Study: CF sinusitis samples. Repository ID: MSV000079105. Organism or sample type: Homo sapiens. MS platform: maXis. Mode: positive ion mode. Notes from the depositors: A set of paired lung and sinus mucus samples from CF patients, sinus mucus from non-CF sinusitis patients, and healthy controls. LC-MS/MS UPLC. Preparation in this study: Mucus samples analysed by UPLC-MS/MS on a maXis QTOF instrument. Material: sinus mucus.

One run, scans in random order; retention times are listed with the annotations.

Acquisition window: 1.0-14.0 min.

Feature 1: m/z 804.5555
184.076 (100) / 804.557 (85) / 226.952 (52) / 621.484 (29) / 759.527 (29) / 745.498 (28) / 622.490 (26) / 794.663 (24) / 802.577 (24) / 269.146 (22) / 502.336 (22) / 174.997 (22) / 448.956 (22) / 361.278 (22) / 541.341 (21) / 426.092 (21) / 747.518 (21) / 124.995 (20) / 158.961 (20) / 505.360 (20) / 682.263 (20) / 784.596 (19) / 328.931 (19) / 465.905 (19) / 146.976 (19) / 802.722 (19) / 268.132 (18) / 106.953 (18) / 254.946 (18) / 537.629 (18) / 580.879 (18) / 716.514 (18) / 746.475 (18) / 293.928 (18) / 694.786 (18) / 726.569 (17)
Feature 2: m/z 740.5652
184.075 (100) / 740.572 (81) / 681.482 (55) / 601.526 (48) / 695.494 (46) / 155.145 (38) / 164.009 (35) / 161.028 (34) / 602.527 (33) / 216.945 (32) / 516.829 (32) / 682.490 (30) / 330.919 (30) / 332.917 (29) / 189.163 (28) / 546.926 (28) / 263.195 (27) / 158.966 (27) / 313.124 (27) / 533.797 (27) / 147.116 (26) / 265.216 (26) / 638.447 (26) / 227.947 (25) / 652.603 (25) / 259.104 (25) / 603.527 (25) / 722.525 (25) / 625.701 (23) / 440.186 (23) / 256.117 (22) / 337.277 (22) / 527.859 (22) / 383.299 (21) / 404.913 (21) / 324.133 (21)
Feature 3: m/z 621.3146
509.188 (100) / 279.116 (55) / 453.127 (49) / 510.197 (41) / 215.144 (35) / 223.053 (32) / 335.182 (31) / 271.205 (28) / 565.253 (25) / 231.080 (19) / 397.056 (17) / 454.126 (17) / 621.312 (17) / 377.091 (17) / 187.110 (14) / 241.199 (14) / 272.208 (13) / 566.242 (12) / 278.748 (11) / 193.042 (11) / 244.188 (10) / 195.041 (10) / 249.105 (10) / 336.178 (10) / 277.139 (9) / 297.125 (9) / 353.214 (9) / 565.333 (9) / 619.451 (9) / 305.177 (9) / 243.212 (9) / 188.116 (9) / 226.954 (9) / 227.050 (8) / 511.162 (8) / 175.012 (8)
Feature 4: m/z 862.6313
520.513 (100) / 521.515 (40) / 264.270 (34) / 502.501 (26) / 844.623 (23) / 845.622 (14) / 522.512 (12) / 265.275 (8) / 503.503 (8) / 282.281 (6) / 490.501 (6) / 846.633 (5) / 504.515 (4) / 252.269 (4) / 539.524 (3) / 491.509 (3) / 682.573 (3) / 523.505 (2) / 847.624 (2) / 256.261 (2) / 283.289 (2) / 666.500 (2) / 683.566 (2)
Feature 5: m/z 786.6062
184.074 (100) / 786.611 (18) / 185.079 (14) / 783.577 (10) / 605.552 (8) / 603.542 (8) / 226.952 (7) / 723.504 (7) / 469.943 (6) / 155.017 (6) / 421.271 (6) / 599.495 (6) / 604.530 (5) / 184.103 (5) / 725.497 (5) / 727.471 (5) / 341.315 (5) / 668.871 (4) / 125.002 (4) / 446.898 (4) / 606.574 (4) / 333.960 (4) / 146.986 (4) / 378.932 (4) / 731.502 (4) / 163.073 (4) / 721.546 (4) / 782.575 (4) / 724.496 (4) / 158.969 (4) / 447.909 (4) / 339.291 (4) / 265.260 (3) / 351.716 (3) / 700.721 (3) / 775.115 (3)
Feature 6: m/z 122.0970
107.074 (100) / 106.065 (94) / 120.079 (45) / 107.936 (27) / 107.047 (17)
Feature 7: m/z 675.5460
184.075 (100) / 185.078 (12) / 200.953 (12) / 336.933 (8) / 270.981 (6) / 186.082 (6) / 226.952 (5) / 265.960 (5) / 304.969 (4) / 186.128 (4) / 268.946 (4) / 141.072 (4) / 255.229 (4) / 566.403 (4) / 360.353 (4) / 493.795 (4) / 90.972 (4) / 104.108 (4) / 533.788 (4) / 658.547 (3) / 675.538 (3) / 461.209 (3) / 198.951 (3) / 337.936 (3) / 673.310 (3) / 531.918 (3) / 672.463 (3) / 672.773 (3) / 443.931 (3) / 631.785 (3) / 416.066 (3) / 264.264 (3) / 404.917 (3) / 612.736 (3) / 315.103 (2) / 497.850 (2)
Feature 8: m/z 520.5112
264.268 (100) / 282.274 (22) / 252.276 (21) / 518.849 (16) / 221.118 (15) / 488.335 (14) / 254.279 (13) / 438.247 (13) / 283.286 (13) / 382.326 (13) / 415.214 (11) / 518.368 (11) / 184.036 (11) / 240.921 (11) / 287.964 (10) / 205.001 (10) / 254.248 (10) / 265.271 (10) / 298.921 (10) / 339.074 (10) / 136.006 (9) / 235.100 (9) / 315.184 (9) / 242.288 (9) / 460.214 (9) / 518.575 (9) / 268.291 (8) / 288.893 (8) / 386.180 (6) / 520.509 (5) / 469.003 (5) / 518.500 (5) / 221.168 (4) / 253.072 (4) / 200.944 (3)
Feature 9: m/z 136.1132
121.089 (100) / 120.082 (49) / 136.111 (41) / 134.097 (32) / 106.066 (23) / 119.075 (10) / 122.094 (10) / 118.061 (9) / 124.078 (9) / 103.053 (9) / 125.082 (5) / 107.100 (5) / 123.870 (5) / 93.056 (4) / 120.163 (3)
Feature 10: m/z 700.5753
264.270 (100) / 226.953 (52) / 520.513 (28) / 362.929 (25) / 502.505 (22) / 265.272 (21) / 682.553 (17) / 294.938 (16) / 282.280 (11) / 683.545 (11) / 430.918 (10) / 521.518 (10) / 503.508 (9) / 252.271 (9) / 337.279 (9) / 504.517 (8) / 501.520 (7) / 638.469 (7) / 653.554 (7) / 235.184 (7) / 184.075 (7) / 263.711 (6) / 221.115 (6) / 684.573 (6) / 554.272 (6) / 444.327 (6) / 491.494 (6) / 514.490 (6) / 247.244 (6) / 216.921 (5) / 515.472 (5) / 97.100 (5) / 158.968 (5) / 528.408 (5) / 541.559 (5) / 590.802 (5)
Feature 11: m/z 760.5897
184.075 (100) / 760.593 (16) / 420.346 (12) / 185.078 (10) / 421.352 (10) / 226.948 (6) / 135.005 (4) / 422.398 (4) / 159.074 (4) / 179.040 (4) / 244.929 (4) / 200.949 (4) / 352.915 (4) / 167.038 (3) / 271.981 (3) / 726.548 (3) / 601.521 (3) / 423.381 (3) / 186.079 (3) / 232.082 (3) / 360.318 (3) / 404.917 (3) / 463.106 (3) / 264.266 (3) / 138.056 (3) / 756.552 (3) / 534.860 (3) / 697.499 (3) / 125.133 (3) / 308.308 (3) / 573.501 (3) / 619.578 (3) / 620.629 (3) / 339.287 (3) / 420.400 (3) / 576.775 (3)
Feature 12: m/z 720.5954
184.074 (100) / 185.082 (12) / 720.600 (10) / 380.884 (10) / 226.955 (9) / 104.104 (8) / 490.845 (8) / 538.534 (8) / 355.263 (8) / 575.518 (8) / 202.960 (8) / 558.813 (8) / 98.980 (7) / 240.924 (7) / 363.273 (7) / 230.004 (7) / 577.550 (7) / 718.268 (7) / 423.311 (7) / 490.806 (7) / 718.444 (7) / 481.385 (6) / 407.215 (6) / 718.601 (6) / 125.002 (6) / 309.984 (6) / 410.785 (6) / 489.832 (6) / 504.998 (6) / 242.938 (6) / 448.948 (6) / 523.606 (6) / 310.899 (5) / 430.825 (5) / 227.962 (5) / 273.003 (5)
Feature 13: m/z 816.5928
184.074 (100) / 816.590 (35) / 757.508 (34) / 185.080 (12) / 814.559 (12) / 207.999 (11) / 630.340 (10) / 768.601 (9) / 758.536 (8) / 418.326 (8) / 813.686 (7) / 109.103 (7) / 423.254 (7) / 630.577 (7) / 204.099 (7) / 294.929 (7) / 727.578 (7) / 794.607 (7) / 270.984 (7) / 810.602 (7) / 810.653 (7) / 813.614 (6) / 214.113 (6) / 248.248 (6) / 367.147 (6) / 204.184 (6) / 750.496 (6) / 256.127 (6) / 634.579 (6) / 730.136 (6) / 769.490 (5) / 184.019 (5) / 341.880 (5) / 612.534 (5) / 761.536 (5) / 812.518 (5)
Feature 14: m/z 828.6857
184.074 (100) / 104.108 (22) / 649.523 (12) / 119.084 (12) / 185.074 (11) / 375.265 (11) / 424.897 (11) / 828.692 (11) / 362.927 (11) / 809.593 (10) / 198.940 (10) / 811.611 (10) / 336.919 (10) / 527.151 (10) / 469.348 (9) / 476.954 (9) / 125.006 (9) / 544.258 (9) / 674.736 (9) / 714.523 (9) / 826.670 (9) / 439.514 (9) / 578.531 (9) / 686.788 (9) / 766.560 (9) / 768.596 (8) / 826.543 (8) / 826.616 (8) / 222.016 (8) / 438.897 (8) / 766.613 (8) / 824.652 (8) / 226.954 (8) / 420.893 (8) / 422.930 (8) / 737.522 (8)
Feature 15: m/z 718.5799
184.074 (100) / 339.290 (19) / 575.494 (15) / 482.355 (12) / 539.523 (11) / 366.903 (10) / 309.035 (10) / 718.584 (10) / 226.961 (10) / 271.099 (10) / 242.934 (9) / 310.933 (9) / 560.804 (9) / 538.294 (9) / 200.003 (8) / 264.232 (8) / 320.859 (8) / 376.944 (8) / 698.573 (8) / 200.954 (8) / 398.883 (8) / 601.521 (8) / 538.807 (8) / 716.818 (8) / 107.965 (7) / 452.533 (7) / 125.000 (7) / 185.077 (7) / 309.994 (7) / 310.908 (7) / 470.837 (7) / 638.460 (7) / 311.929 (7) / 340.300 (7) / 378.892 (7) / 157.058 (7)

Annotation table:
1 (804.5555): Lipid: PC 38:7 (C46H78NO8P, [M+H]+). Only the total of carbons and double bonds is known. Observed at 9.8 min.
2 (740.5652): [M+H]+ of PC O-34:4, C42H78NO7P (rule-based lipid annotation). Observed at 9.4 min.
3 (621.3146): C33H51O7P2+; most likely C33H50O7P2 as [M+H]+. No structure assigned. Observed at 9.1 min.
Candidates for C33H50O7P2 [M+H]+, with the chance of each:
  45% CC(C)(C)c1ccc(OP2OCC3(CO2)COP(=O)(Oc2ccc(C(C)(C)C)cc2C(C)(C)C)OC3)c(C(C)(C)C)c1
  55% none of these
4 (862.6313): C46H87NO13, seen as [M+H]+: Hex2Cer 18:1;O2/16:0. Observed at 9.4 min.
5 (786.6062): The ion is C44H85NO8P+. Class: Glycerophospholipids. Observed at 9.3 min.
6 (122.0970): C8H12N+; most likely C8H11N as [M+H]+. No structure assigned. Observed at 9.1 min.
Candidates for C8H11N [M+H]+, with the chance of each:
  11% 2,4,6-Trimethylpyridine, Cc1cc(C)nc(C)c1
  6% N,N-Dimethylaniline, CN(C)c1ccccc1
  83% none of these
7 (675.5460): sphingomyelin; SM 32:1;O2; C37H75N2O6P; [M+H]+. Only the total of carbons and double bonds is known. Observed at 9.5 min.
8 (520.5112): Lipid: Cer 18:1;O2/16:0 (C34H67NO3, [M+H-H2O]+). Observed at 11.0 min.
9 (136.1132): The ion is C9H14N+. Observed at 9.0 min.
10 (700.5753): Level 3: HexCer 18:1;O2/16:0 | C40H77NO8 | [M+H]+. Double-bond positions are not determined. Observed at 9.9 min.
11 (760.5897): Level 3: PC 34:1 | C42H82NO8P | [M+H]+. Sum composition; the individual chains are not resolved. Observed at 9.2 min.
12 (720.5954): Lipid: PC O-32:0 (C40H82NO7P, [M+H]+). Observed at 8.9 min.
13 (816.5928): [M+H]+ of PC O-40:8, C48H82NO7P (rule-based lipid annotation). Observed at 8.9 min.
14 (828.6857): Level 3: PC O-40:2 | C48H94NO7P | [M+H]+. Observed at 9.3 min.
15 (718.5799): Fragment formulas: 539.523 C38H67O+, 339.290 C21H39O3+, 184.074 C5H15NO4P+. Level 3: PC O-32:1 | C40H80NO7P | [M+H]+. Observed at 9.4 min.
